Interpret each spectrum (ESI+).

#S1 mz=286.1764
70.065 999 [C4H8N+], 86.096 29, 127.087 435 [C6H11N2O+], 155.081 347 [C7H11N2O2+], 229.154 98 [C11H21N2O3+ loss of C2H3NO], 286.176 105 [precursor]
Assignment: Likely formula C13H23N3O4 ([M+H]+, ion C13H24N3O4+). RT 3.5 min.
Ranked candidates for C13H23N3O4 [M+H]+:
  Gly-Pro-Ile, CCC(C)C(NC(=O)C1CCCN1C(=O)CN)C(=O)O: 16%
  Gly-Pro-Leu, CC(C)CC(NC(=O)C1CCCN1C(=O)CN)C(=O)O: 10%
  none of these: 74%

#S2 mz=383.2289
55.055 32, 70.065 999 [C4H8N+], 72.081 500 [C4H10N+], 98.060 40, 116.071 216 [C5H10NO2+], 141.102 539 [C7H13N2O+], 169.097 609 [C8H13N2O2+], 169.133 144 [C9H17N2O+], 197.128 62 [C10H17N2O2+], 215.139 90 [C10H19N2O3+], 240.170 56 [C12H22N3O2+], 268.165 428 [C13H22N3O3+], 312.192 27, 383.228 221 [precursor]
Assignment: Likely formula C18H30N4O5 ([M+H]+, ion C18H31N4O5+). Likely class: Polypeptides. RT 3.5 min.
Ranked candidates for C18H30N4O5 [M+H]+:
  CC(N)C(=O)N1CCCC1C(=O)NC(C(=O)N1CCCC1C(=O)O)C(C)C (in silico): 20%
  none of these: 80%

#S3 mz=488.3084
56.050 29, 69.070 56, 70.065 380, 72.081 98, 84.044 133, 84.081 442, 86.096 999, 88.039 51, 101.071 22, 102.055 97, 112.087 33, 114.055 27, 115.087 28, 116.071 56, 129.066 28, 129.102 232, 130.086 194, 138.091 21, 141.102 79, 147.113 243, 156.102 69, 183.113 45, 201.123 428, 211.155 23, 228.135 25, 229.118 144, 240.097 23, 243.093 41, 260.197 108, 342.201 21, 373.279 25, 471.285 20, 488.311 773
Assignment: Unknown. RT 3.5 min.

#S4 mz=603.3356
56.050 37, 70.065 322 [C4H8N+], 72.081 31, 84.044 58 [C4H6NO+], 84.081 999 [C5H10N+], 86.096 149 [C5H12N+], 101.107 36, 102.055 27, 110.071 23, 129.102 351 [C6H13N2O+], 201.123 45 [C9H17N2O3+], 213.123 27, 240.135 46 [C11H18N3O3+], 258.145 21, 373.172 21, 486.257 34, 585.318 24, 603.333 521 [precursor]
Assignment: Likely formula C26H46N6O10 ([M+H]+, ion C26H47N6O10+). RT 3.5 min.

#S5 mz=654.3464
56.050 38, 70.065 896 [C4H8N+], 72.081 121 [C4H10N+], 84.044 264 [C4H6NO+], 84.081 999 [C5H10N+], 86.096 47 [C5H12N+], 101.071 28, 101.107 25, 102.055 93 [C4H8NO2+], 110.071 45 [C5H8N3+], 110.096 68 [C7H12N+], 111.092 37, 120.081 37, 129.066 29, 129.102 863 [C6H13N2O+], 136.076 91 [C8H10NO+], 139.087 59 [C7H11N2O+], 141.102 51 [C7H13N2O+], 155.118 60 [C8H15N2O+], 165.102 107 [C9H13N2O+], 167.081 36, 169.097 36, 182.129 48 [C9H16N3O+], 195.077 40, 215.139 241 [C10H19N2O3+], 240.134 42 [C11H18N3O3+], 241.081 28, 251.102 68 [C12H15N2O4+], 270.180 25, 286.175 60, 369.177 42, 412.219 43, 422.203 121, 440.151 24, 440.213 509 [C19H30N5O7+], 654.345 791 [precursor]
Assignment: Likely formula C29H47N7O10 ([M+H]+, ion C29H48N7O10+). Likely class: Polypeptides. RT 3.5 min.
Ranked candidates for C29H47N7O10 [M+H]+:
  CC(NC(=O)C(CCCCN)NC(=O)C(CCC(=O)O)NC(=O)C1CCC(=O)N1)C(=O)N1CCCC1C(=O)NC(C(=O)O)C(C)C (in silico): 19%
  none of these: 81%

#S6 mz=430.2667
69.070 60 [C5H9+], 70.065 74 [C4H8N+], 72.081 97 [C4H10N+], 83.060 38, 84.044 84 [C4H6NO+], 84.081 127 [C5H10N+], 86.096 999 [C5H12N+], 101.071 31, 118.086 57 [C5H12NO2+], 129.102 166 [C6H13N2O+], 131.118 140 [C6H15N2O+], 154.097 54 [C7H12N3O+], 155.081 33, 166.086 26, 182.093 21, 186.124 51 [C8H16N3O2+], 208.096 29, 225.123 54 [C11H17N2O3+], 242.150 303 [C11H20N3O3+], 299.171 35, 313.187 74 [C14H25N4O4+], 317.181 20
Assignment: Likely formula C19H35N5O6 ([M+H]+, ion C19H36N5O6+). Likely class: Carboxylic acids and derivatives. RT 3.5 min.
Ranked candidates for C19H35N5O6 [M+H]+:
  CC(C)CC(N)C(=O)NC(CCC(N)=O)C(=O)NC(C)C(=O)NC(C(=O)O)C(C)C: 24%
  CCC(C)C(N)C(=O)NC(CCC(N)=O)C(=O)NC(C)C(=O)NC(C(=O)O)C(C)C (in silico): 15%
  none of these: 61%

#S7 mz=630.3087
56.050 62 [C3H6N+], 70.065 999 [C4H8N+], 71.069 45, 72.081 129 [C4H10N+], 74.060 71 [C3H8NO+], 84.044 162 [C4H6NO+], 84.081 628 [C5H10N+], 86.096 520 [C5H12N+], 102.055 144 [C4H8NO2+], 110.071 124 [C5H8N3+], 112.087 48 [C5H10N3+], 113.071 52 [C5H9N2O+], 115.087 52 [C5H11N2O+], 116.071 160 [C5H10NO2+], 120.081 81 [C8H10N+], 129.102 229 [C6H13N2O+], 136.076 77 [C8H10NO+], 141.066 83 [C6H9N2O2+], 143.118 142 [C7H15N2O+], 155.081 35, 159.076 109 [C6H11N2O3+], 169.061 46 [C7H9N2O3+], 171.113 78 [C8H15N2O2+], 183.149 51 [C10H19N2O+], 187.071 87 [C7H11N2O4+], 226.118 34, 227.139 51 [C11H19N2O3+], 244.092 39, 256.129 50 [C11H18N3O4+], 357.177 38, 479.223 39, 487.252 39, 497.233 237, 515.244 123 [C21H35N6O9+], 612.298 93 [C26H42N7O10+ loss of H2O], 620.848 31
Assignment: Likely formula C26H43N7O11 ([M+H]+, ion C26H44N7O11+). RT 3.6 min.

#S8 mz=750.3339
56.050 448 [C3H6N+], 61.011 212 [C2H5S+], 70.029 35, 70.065 147 [C4H8N+], 84.044 121 [C4H6NO+], 84.081 999 [C5H10N+], 86.096 63 [C5H12N+], 88.039 132 [C3H6NO2+], 98.023 28, 101.107 24, 102.055 66 [C4H8NO2+], 104.053 718 [C4H10NS+], 129.102 917 [C6H13N2O+], 130.086 22, 143.045 43 [C5H7N2O3+], 147.113 46 [C6H15N2O2+], 167.045 36, 171.076 35, 185.056 198 [C7H9N2O4+], 203.066 119 [C7H11N2O5+], 219.080 30, 222.123 36, 231.061 117 [C8H11N2O6+], 240.134 140 [C11H18N3O3+], 243.171 43 [C12H23N2O3+], 258.144 52 [C11H20N3O4+], 260.197 156 [C12H26N3O3+], 261.090 48, 362.102 59, 389.238 27, 491.143 100 [C18H27N4O10S+], 520.281 56, 635.306 21, 732.320 30, 750.331 868 [precursor]
Assignment: Likely formula C30H51N7O13S ([M+H]+, ion C30H52N7O13S+). Likely class: Polypeptides. RT 3.6 min.

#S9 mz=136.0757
107.049 94 [C7H7O+ loss of CH3N], 109.065 50 [C7H9O+ loss of HCN], 116.931 39, 118.065 206 [C8H8N+ loss of H2O], 119.049 653 [C8H7O+ loss of NH3], 136.076 999 [precursor]
Assignment: The ion is C8H10NO+. May be an in-source fragment. RT 3.6 min.

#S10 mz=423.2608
70.065 999 [C4H8N+], 72.081 34, 84.044 32, 84.081 46 [C5H10N+], 86.096 221 [C5H12N+], 98.060 123 [C5H8NO+], 116.071 87 [C5H10NO2+], 120.081 49 [C8H10N+], 126.055 55 [C6H8NO2+], 129.102 25, 136.076 26, 166.085 20, 183.149 107 [C10H19N2O+], 211.144 158 [C11H19N2O2+], 213.123 273 [C10H17N2O3+], 308.196 24, 310.176 141 [C15H24N3O4+], 423.260 118 [precursor]
Assignment: Likely formula C21H34N4O5 ([M+H]+, ion C21H35N4O5+). Likely class: Polypeptides. RT 3.6 min.
Ranked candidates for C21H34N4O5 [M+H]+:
  CC(C)CC(N)C(=O)N1CCCC1C(=O)N1CCCC1C(=O)N1CCCC1C(=O)O (in silico): 12%
  CCC(C)C(N)C(=O)N1CCCC1C(=O)N1CCCC1C(=O)N1CCCC1C(=O)O (in silico): 9%
  none of these: 79%

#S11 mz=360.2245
60.056 28, 70.065 512 [C4H8N+], 71.049 59 [C4H7O+], 72.081 52 [C4H10N+], 84.045 16, 84.081 44 [C5H10N+], 85.076 31 [C4H9N2+], 86.096 210 [C5H12N+], 90.055 200 [C3H8NO2+], 95.060 161 [C5H7N2+], 97.076 20, 98.060 16, 102.055 20, 112.087 155 [C5H10N3+], 113.071 29 [C5H9N2O+], 114.055 16, 115.087 211 [C5H11N2O+], 116.070 70 [C5H10NO2+], 129.102 20, 132.102 51 [C6H14NO2+], 138.102 35 [C7H12N3+], 140.082 34 [C6H10N3O+], 142.086 60 [C7H12NO2+], 144.102 16, 158.092 20, 175.119 103 [C6H15N4O2+], 184.108 33 [C8H14N3O2+], 187.108 76 [C8H15N2O3+], 188.092 124 [C8H14NO4+], 212.103 34 [C9H14N3O3+], 229.130 53 [C9H17N4O3+], 247.140 587 [C9H19N4O4+], 255.170 22, 271.176 33 [C12H23N4O3+ loss of C3H7NO2], 301.175 31 [C14H25N2O5+ loss of CH5N3], 360.223 999 [precursor]
Assignment: Likely formula C15H29N5O5 ([M+H]+, ion C15H30N5O5+). RT 3.6 min.

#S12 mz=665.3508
56.050 34, 69.070 49 [C5H9+], 70.065 72 [C4H8N+], 84.044 292 [C4H6NO+], 84.081 856 [C5H10N+], 86.096 450 [C5H12N+], 101.107 33, 102.055 210 [C4H8NO2+], 110.071 22, 120.081 39, 129.066 104 [C5H9N2O2+], 129.102 999 [C6H13N2O+], 139.087 21, 147.113 22, 170.117 64 [C9H16NO2+], 197.128 92 [C10H17N2O2+], 215.139 248 [C10H19N2O3+], 222.123 40, 225.123 25, 240.134 238 [C11H18N3O3+], 243.134 37, 258.144 73 [C11H20N3O4+], 294.181 113 [C15H24N3O3+], 372.176 40 [C16H26N3O7+], 405.212 27, 423.222 59, 500.270 31, 647.339 147 [C31H47N6O9+ loss of H2O], 665.349 579 [precursor]
Assignment: Likely formula C31H48N6O10 ([M+H]+, ion C31H49N6O10+). Likely class: Carboxylic acids and derivatives. RT 3.6 min.
Ranked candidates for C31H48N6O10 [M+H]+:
  CCC(C)C(NC(=O)C(N)CCC(=O)O)C(=O)NC(CCC(=O)O)C(=O)NC(CCCCN)C(=O)NC(Cc1ccccc1)C(=O)O (in silico): 21%
  none of these: 79%

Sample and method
Organism or sample type: Homo sapiens
Instrument: Q Exactive
Clinical group: cystic fibrosis
Treatment: before Trikafta
Project: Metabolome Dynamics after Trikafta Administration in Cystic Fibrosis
Keywords: Cystic fibrosis, TRIKAFTA
